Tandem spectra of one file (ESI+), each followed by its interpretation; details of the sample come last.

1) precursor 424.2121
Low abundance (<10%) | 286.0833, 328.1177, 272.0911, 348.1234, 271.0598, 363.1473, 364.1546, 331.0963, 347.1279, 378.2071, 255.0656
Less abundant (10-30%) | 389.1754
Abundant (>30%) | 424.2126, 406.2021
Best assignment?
Best ion formula, uncertain: C25H30NO5+. Eluted at 11.2 min.
Fragment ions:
424.2126 precursor
406.2021 C25H28NO4+ (H2O lost)
389.1754 C25H25O4+ (H2O + NH3 lost)
378.2071 C24H28NO3+ (CH2O2 lost)
364.1546 C22H22NO4+ (C3H8O lost)
347.1279 C22H19O4+ (C3H11NO lost)
328.1177 C18H18NO5+ (C7H12 lost)
286.0833 C16H14O5+•
272.0911 C15H14NO4+
271.0598 C15H11O5+

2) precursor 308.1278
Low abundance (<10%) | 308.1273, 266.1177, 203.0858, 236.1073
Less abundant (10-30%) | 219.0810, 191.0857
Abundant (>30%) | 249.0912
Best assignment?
[M+H]+, C19H17NO3, c1ccc2c(c1)CC1c3c(cc4c(c3-2)OCO4)CCN1C(C)=O, N-acetylanonaine [level 2] Stereochemistry is not determined. Belongs to Aporphines. Eluted at 11.4 min.
Fragment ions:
308.1273 precursor
266.1177 C17H16NO2+ (C2H2O lost)
249.0912 C17H13O2+ (C2H5NO lost)
236.1073 C16H14NO+ (C3H4O2 lost)
219.0810 C16H11O+ (C3H7NO2 lost)
203.0858 C16H11+
191.0857 C15H11+

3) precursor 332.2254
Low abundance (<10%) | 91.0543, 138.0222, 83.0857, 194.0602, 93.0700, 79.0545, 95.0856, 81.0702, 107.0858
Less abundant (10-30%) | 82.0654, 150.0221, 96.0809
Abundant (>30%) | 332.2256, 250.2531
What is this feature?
The ion is C17H34NO3S+. Eluted at 11.4 min.
Fragment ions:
332.2256 precursor
250.2531 C17H32N+ (H2O3S lost)
150.0221 C4H8NO3S+
138.0222 C3H8NO3S+
107.0858 C8H11+
96.0809 C6H10N+
95.0856 C7H11+
93.0700 C7H9+
91.0543 C7H7+
83.0857 C6H11+
82.0654 C5H8N+
81.0702 C6H9+
79.0545 C6H7+

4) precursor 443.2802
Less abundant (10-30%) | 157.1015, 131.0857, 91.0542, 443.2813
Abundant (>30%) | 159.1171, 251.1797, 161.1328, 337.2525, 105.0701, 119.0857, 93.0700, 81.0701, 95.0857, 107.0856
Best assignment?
The ion is C27H39O5+. Eluted at 11.5 min.
Fragment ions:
443.2813 precursor
337.2525 C24H33O+
251.1797 C19H23+
161.1328 C12H17+
159.1171 C12H15+
157.1015 C12H13+
131.0857 C10H11+
119.0857 C9H11+
107.0856 C8H11+
105.0701 C8H9+
95.0857 C7H11+
93.0700 C7H9+
91.0542 C7H7+
81.0701 C6H9+

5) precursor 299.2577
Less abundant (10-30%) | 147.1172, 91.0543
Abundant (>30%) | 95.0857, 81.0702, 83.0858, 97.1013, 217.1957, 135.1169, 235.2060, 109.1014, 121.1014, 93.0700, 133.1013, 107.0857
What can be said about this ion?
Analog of FA 18:2;O; mass difference +2.0157, +H2. So [M+H]+ of C18H34O3. Treat the relationship as a lead only. Eluted at 11.6 min.
Fragment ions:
147.1172 C11H15+
135.1169 C10H15+
133.1013 C10H13+
121.1014 C9H13+
109.1014 C8H13+
107.0857 C8H11+
97.1013 C7H13+
95.0857 C7H11+
93.0700 C7H9+
91.0543 C7H7+
83.0858 C6H11+
81.0702 C6H9+

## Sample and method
Species named by the depositors: Solanum lycopersicum
Instrument: Q Exactive
Material: soil
Extract: methanol-water (1:1)
Method: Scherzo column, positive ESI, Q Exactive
Study: Tomato Endophyte Positive Mode
Tags: Tomato, Endophyte
